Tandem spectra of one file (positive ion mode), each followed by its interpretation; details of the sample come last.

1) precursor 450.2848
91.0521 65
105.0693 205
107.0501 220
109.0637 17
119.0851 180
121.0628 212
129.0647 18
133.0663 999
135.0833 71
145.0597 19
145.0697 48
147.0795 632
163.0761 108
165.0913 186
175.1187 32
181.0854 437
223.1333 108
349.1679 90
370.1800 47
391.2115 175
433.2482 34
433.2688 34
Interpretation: Ion C25H40NO6+, likely [M+NH4]+ of C25H36O6; structure open. Likely class: Benzene and substituted derivatives. Retention time: 379 s.
Assigned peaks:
m/z 105.0693 C8H9+
m/z 107.0501 C7H7O+
m/z 119.0851 C9H11+
m/z 133.0663 C9H9O+
m/z 147.0795 C10H11O+
m/z 163.0761 C10H11O2+
m/z 165.0913 C10H13O2+
m/z 181.0854 C10H13O3+
m/z 223.1333 C13H19O3+
m/z 349.1679 C19H25O6+
m/z 391.2115 C22H31O6+ loss of C3H9N

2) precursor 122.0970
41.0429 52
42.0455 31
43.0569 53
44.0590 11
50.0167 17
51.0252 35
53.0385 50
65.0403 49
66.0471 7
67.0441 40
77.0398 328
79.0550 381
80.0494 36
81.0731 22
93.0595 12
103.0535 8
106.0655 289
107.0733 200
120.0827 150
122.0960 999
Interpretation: Ion C8H12N+, likely [M+H]+ of C8H11N; structure open. Likely class: Pyridines and derivatives. Retention time: 374 s.
Assigned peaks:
m/z 53.0385 C4H5+ loss of C4H7N
m/z 77.0398 C6H5+ loss of C2H7N
m/z 79.0550 C6H7+ loss of C2H5N
m/z 80.0494 C5H6N+ loss of C3H6
m/z 106.0655 C7H8N+ loss of CH4
m/z 122.0960 C8H12N+ precursor
Chance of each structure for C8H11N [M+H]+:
0.28 2,4,6-Trimethylpyridine, Cc1cc(C)nc(C)c1
0.06 2,3,6-trimethylpyridine, Cc1ccc(C)c(C)n1
0.04 2,3,5-Trimethylpyridine, Cc1cnc(C)c(C)c1
0.62 other

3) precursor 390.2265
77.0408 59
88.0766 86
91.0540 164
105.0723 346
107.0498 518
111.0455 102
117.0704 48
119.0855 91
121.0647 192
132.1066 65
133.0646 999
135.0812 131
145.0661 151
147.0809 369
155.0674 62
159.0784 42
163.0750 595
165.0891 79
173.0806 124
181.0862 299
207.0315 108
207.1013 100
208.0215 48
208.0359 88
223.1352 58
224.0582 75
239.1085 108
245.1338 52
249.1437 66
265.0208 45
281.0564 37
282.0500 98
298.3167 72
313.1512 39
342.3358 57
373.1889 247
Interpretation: Composition C22H32NO5+; not identified further. Retention time: 441 s.
Assigned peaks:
m/z 91.0540 C7H7+
m/z 107.0498 C7H7O+
m/z 111.0455 C6H7O2+
m/z 117.0704 C9H9+
m/z 119.0855 C9H11+
m/z 121.0647 C8H9O+
m/z 133.0646 C9H9O+
m/z 135.0812 C9H11O+
m/z 145.0661 C10H9O+
m/z 147.0809 C10H11O+
m/z 163.0750 C10H11O2+
m/z 173.0806 C8H13O4+
m/z 181.0862 C10H13O3+
m/z 207.1013 C12H15O3+
m/z 245.1338 C19H17+

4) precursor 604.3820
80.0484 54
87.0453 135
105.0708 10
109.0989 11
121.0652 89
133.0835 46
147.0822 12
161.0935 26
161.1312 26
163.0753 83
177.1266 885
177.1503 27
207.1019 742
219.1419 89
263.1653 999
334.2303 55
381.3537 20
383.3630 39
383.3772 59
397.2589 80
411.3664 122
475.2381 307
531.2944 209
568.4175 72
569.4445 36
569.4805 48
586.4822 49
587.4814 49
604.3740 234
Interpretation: Cc1cc(CCC(=O)OCCOCCOCCOC(=O)CCc2cc(C)c(O)c(C(C)(C)C)c2)cc(C(C)(C)C)c1O or a close isomer (C34H50O8, [M+NH4]+). Likely class: Benzene and substituted derivatives. Retention time: 597 s.
Assigned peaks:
m/z 87.0453 C4H7O2+
m/z 121.0652 C8H9O+
m/z 163.0753 C10H11O2+
m/z 177.1266 C12H17O+
m/z 207.1019 C12H15O3+
m/z 263.1653 C16H23O3+
m/z 397.2589 C22H37O6+
m/z 531.2944 C30H43O8+ loss of C4H11N
Chance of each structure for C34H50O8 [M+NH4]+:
0.39 Cc1cc(CCC(=O)OCCOCCOCCOC(=O)CCc2cc(C)c(O)c(C(C)(C)C)c2)cc(C(C)(C)C)c1O
0.05 Cc1cc(O)c(C(C)(C)C)cc1CCC(=O)OCCOCCOCCOC(=O)CCc1cc(C(C)(C)C)c(O)cc1C
0.56 other

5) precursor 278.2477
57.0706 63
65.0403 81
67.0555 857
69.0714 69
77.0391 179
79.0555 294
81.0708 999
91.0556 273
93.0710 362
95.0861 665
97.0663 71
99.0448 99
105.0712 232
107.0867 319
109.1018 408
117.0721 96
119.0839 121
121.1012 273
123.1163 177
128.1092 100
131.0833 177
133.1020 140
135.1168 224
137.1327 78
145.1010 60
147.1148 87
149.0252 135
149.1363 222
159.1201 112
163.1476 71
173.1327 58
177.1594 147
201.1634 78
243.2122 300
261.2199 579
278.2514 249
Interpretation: Composition C18H32NO+; not identified further. Retention time: 425 s.
Assigned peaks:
m/z 57.0706 C4H9+
m/z 67.0555 C5H7+
m/z 77.0391 C6H5+
m/z 79.0555 C6H7+
m/z 81.0708 C6H9+
m/z 91.0556 C7H7+
m/z 93.0710 C7H9+
m/z 95.0861 C7H11+
m/z 97.0663 C6H9O+
m/z 105.0712 C8H9+
m/z 107.0867 C8H11+
m/z 109.1018 C8H13+
m/z 121.1012 C9H13+
m/z 123.1163 C9H15+
m/z 133.1020 C10H13+
m/z 135.1168 C10H15+
m/z 137.1327 C10H17+
m/z 145.1010 C11H13+
m/z 163.1476 C12H19+
m/z 201.1634 C15H21+ loss of C3H11NO
m/z 243.2122 C18H27+ loss of H2O + NH3
m/z 261.2199 C18H29O+ loss of NH3
m/z 278.2514 C18H32NO+ precursor

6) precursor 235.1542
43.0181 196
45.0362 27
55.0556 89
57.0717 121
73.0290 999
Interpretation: Ion C11H23O5+, likely [M+H]+ of C11H22O5; structure open. Retention time: 548 s.
Assigned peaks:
m/z 43.0181 C2H3O+
m/z 55.0556 C4H7+
m/z 73.0290 C3H5O2+
Chance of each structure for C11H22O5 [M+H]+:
0.15 3-[2-(2-butoxyethoxy)ethoxy]propanoic acid, CCCCOCCOCCOCCC(=O)O
0.03 2-methyl-6-pentoxyoxane-3,4,5-triol, CCCCCOC1OC(C)C(O)C(O)C1O
0.82 other

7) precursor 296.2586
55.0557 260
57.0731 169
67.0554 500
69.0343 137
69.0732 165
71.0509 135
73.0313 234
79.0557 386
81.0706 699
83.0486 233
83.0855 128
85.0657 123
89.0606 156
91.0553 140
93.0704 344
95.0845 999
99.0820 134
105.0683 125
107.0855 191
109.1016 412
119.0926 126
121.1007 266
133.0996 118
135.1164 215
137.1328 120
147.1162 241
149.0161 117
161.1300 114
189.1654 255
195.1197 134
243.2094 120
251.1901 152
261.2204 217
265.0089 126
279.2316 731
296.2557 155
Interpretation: Composition C18H34NO2+; not identified further. Retention time: 401 s.
Assigned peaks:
m/z 67.0554 C5H7+
m/z 69.0343 C4H5O+
m/z 79.0557 C6H7+
m/z 81.0706 C6H9+
m/z 83.0486 C5H7O+
m/z 83.0855 C6H11+
m/z 85.0657 C5H9O+
m/z 91.0553 C7H7+
m/z 93.0704 C7H9+
m/z 95.0845 C7H11+
m/z 107.0855 C8H11+
m/z 109.1016 C8H13+
m/z 121.1007 C9H13+
m/z 135.1164 C10H15+
m/z 137.1328 C10H17+
m/z 147.1162 C11H15+
m/z 243.2094 C18H27+ loss of 2 H2O + NH3
m/z 261.2204 C18H29O+ loss of H2O + NH3
m/z 279.2316 C18H31O2+ loss of NH3
m/z 296.2557 C18H34NO2+ precursor

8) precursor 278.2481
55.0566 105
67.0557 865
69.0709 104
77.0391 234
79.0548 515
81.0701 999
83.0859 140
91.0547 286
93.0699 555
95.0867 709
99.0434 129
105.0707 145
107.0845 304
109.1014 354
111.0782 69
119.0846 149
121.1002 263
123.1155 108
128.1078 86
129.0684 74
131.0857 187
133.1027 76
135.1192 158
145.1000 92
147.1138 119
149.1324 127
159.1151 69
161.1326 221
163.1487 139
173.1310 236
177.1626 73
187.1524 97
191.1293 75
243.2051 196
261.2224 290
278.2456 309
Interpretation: Composition C18H32NO+; not identified further. Retention time: 381 s.
Assigned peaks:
m/z 69.0709 C5H9+
m/z 77.0391 C6H5+
m/z 79.0548 C6H7+
m/z 81.0701 C6H9+
m/z 83.0859 C6H11+
m/z 91.0547 C7H7+
m/z 93.0699 C7H9+
m/z 95.0867 C7H11+
m/z 105.0707 C8H9+
m/z 107.0845 C8H11+
m/z 109.1014 C8H13+
m/z 119.0846 C9H11+
m/z 121.1002 C9H13+
m/z 128.1078 C7H14NO+
m/z 131.0857 C10H11+
m/z 133.1027 C10H13+
m/z 149.1324 C11H17+
m/z 161.1326 C12H17+
m/z 163.1487 C12H19+
m/z 177.1626 C13H21+
m/z 261.2224 C18H29O+ loss of NH3
m/z 278.2456 C18H32NO+ precursor

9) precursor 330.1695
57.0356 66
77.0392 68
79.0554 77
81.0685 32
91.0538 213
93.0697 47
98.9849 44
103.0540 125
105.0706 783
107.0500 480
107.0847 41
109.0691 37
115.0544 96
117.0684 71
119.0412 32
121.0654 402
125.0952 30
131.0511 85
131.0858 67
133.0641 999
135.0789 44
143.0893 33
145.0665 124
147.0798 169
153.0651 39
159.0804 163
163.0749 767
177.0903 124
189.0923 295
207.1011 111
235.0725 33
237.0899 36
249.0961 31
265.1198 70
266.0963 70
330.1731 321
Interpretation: Level 3: C19H20O4 | [M+NH4]+ | 2,2`-{Methylenebis[(4,1-phenylene)oxymethylene]}bis(oxirane) or isomer | c1cc(OCC2CO2)ccc1Cc1ccc(OCC2CO2)cc1. Retention time: 335 s.
Assigned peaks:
m/z 77.0392 C6H5+
m/z 79.0554 C6H7+
m/z 91.0538 C7H7+
m/z 93.0697 C7H9+
m/z 103.0540 C8H7+
m/z 107.0500 C7H7O+
m/z 115.0544 C9H7+
m/z 121.0654 C8H9O+
m/z 133.0641 C9H9O+
m/z 147.0798 C10H11O+
m/z 159.0804 C11H11O+
m/z 163.0749 C10H11O2+
m/z 189.0923 C12H13O2+
m/z 237.0899 C16H13O2+ loss of C3H11NO2
m/z 330.1731 C19H24NO4+ precursor

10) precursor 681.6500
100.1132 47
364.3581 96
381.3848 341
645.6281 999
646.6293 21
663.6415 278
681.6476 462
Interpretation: Composition C42H85N2O4+; not identified further. Likely class: Fatty Acyls. Retention time: 552 s.
Assigned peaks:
m/z 100.1132 C6H14N+
m/z 364.3581 C24H46NO+
m/z 381.3848 C24H49N2O+
m/z 645.6281 C42H81N2O2+ loss of 2 H2O
m/z 663.6415 C42H83N2O3+ loss of H2O
m/z 681.6476 C42H85N2O4+ precursor

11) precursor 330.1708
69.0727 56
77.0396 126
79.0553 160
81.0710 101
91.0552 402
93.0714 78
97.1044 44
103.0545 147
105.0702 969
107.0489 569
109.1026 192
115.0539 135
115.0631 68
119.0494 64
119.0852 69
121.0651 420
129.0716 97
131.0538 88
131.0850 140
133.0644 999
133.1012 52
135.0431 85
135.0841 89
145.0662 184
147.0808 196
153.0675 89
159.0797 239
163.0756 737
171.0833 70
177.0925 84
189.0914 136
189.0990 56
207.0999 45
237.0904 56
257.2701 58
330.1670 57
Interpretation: C19H20O4, [M+NH4]+: 2,2`-{Methylenebis[(4,1-phenylene)oxymethylene]}bis(oxirane) or an isomer (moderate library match). c1cc(OCC2CO2)ccc1Cc1ccc(OCC2CO2)cc1. Retention time: 521 s.
Assigned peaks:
m/z 77.0396 C6H5+
m/z 79.0553 C6H7+
m/z 81.0710 C6H9+
m/z 91.0552 C7H7+
m/z 93.0714 C7H9+
m/z 103.0545 C8H7+
m/z 107.0489 C7H7O+
m/z 115.0539 C9H7+
m/z 119.0852 C9H11+
m/z 121.0651 C8H9O+
m/z 133.0644 C9H9O+
m/z 145.0662 C10H9O+
m/z 147.0808 C10H11O+
m/z 159.0797 C11H11O+
m/z 163.0756 C10H11O2+
m/z 189.0914 C12H13O2+
m/z 237.0904 C16H13O2+ loss of C3H11NO2
m/z 330.1670 C19H24NO4+ precursor

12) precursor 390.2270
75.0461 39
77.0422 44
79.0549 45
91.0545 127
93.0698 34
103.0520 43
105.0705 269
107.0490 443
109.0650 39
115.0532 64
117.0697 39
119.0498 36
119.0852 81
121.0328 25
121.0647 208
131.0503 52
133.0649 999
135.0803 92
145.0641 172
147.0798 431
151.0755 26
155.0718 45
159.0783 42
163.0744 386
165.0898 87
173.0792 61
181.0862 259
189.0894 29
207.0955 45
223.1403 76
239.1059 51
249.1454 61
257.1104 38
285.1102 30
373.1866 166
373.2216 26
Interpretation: Composition C22H32NO5+; not identified further. Retention time: 371 s.
Assigned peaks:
m/z 79.0549 C6H7+
m/z 91.0545 C7H7+
m/z 105.0705 C8H9+
m/z 107.0490 C7H7O+
m/z 115.0532 C9H7+
m/z 119.0852 C9H11+
m/z 121.0647 C8H9O+
m/z 131.0503 C9H7O+
m/z 133.0649 C9H9O+
m/z 135.0803 C9H11O+
m/z 145.0641 C10H9O+
m/z 147.0798 C10H11O+
m/z 155.0718 C8H11O3+
m/z 163.0744 C10H11O2+
m/z 181.0862 C10H13O3+

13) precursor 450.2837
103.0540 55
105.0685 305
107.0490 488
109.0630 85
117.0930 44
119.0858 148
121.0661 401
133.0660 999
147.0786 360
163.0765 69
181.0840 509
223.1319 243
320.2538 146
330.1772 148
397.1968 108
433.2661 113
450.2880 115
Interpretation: Ion C25H40NO6+, likely [M+NH4]+ of C25H36O6; structure open. Likely class: Benzene and substituted derivatives. Retention time: 440 s.
Assigned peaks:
m/z 103.0540 C8H7+
m/z 107.0490 C7H7O+
m/z 119.0858 C9H11+
m/z 121.0661 C8H9O+
m/z 133.0660 C9H9O+
m/z 163.0765 C10H11O2+
m/z 223.1319 C13H19O3+
m/z 450.2880 C25H40NO6+ precursor

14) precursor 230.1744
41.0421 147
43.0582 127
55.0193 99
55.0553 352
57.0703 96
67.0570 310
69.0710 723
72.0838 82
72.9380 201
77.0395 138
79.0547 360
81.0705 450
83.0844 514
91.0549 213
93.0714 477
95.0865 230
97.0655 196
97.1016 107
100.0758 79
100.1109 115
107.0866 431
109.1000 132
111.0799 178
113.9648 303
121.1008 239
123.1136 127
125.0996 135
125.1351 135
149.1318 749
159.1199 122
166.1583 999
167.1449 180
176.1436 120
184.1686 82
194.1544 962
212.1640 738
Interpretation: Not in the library, but it fragments like Dodecanedioic acid (O=C(O)CCCCCCCCCCC(=O)O) offset by -0.9840 = +HN -O. Likely C12H23NO3, observed as [M+H]+. Reads as O replaced by NH (such as acid to amide). Treat the relationship as a lead only. Retention time: 264 s.
Assigned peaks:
m/z 55.0553 C4H7+
m/z 57.0703 C4H9+
m/z 69.0710 C5H9+
m/z 79.0547 C6H7+
m/z 81.0705 C6H9+
m/z 83.0844 C6H11+
m/z 91.0549 C7H7+
m/z 93.0714 C7H9+
m/z 95.0865 C7H11+
m/z 97.0655 C6H9O+
m/z 97.1016 C7H13+
m/z 100.0758 C5H10NO+
m/z 107.0866 C8H11+
m/z 111.0799 C7H11O+
m/z 121.1008 C9H13+
m/z 149.1318 C11H17+ loss of CH7NO3
m/z 166.1583 C11H20N+ loss of CH2O2 + H2O
m/z 176.1436 C12H18N+ loss of 3 H2O
m/z 184.1686 C11H22NO+ loss of CH2O2
m/z 194.1544 C12H20NO+ loss of 2 H2O
m/z 212.1640 C12H22NO2+ loss of H2O

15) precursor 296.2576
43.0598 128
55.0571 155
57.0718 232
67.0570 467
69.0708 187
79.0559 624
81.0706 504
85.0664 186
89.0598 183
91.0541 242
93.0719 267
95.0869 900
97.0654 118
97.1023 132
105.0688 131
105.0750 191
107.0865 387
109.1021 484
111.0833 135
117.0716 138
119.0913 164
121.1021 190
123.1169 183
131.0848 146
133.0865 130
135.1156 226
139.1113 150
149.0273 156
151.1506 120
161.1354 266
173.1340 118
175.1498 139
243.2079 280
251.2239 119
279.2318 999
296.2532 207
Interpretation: Composition C18H34NO2+; not identified further. Retention time: 319 s.
Assigned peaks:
m/z 69.0708 C5H9+
m/z 81.0706 C6H9+
m/z 91.0541 C7H7+
m/z 95.0869 C7H11+
m/z 97.0654 C6H9O+
m/z 97.1023 C7H13+
m/z 105.0688 C8H9+
m/z 107.0865 C8H11+
m/z 109.1021 C8H13+
m/z 121.1021 C9H13+
m/z 123.1169 C9H15+
m/z 131.0848 C10H11+
m/z 139.1113 C9H15O+
m/z 279.2318 C18H31O2+ loss of NH3

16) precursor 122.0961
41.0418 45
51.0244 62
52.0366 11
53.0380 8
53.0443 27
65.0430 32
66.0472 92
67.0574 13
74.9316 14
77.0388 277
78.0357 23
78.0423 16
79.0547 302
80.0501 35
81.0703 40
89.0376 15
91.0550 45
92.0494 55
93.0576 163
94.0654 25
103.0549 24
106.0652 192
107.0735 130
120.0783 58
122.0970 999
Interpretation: Ion C8H12N+, likely [M+H]+ of C8H11N; structure open. Likely class: Pyridines and derivatives. Retention time: 125 s.
Assigned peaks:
m/z 77.0388 C6H5+ loss of C2H7N
m/z 79.0547 C6H7+ loss of C2H5N
m/z 80.0501 C5H6N+ loss of C3H6
m/z 81.0703 C6H9+ loss of C2H3N
m/z 91.0550 C7H7+ loss of CH5N
m/z 92.0494 C6H6N+ loss of C2H6
m/z 94.0654 C6H8N+ loss of C2H4
m/z 106.0652 C7H8N+ loss of CH4
m/z 122.0970 C8H12N+ precursor
Chance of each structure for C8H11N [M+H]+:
0.28 2,4,6-Trimethylpyridine, Cc1cc(C)nc(C)c1
0.06 2,3,6-trimethylpyridine, Cc1ccc(C)c(C)n1
0.04 2,3,5-Trimethylpyridine, Cc1cnc(C)c(C)c1
0.62 other

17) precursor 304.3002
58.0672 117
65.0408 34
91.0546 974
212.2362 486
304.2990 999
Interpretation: Benzododecinium, CCCCCCCCCCCC[N+](C)(C)Cc1ccccc1 or a close isomer (C21H38N, [M]+). Likely class: Benzene and substituted derivatives. Retention time: 379 s.
Assigned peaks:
m/z 91.0546 C7H7+
m/z 212.2362 C14H30N+ loss of C7H8
m/z 304.2990 C21H38N+ precursor
Chance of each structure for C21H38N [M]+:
0.48 Benzododecinium, CCCCCCCCCCCC[N+](C)(C)Cc1ccccc1
0.52 other

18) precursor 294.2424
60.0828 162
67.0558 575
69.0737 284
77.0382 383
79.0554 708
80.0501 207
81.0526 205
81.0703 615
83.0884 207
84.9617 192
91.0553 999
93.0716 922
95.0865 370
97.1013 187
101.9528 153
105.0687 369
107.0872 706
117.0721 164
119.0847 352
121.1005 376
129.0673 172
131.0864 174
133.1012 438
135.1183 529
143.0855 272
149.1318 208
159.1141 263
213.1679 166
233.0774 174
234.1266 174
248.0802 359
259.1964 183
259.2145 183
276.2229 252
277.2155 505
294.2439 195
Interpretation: Composition C18H32NO2+; not identified further. Retention time: 275 s.
Assigned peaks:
m/z 77.0382 C6H5+
m/z 79.0554 C6H7+
m/z 80.0501 C5H6N+
m/z 81.0703 C6H9+
m/z 91.0553 C7H7+
m/z 95.0865 C7H11+
m/z 97.1013 C7H13+
m/z 105.0687 C8H9+
m/z 119.0847 C9H11+
m/z 121.1005 C9H13+
m/z 131.0864 C10H11+
m/z 133.1012 C10H13+
m/z 135.1183 C10H15+
m/z 143.0855 C11H11+
m/z 149.1318 C11H17+
m/z 277.2155 C18H29O2+ loss of NH3
m/z 294.2439 C18H32NO2+ precursor

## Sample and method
Source given for the study: unidentified soil organisms
Mass spectrometer: TripleTOF 5600
Run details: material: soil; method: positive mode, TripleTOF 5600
Study: Nitrogen deposition soil samples
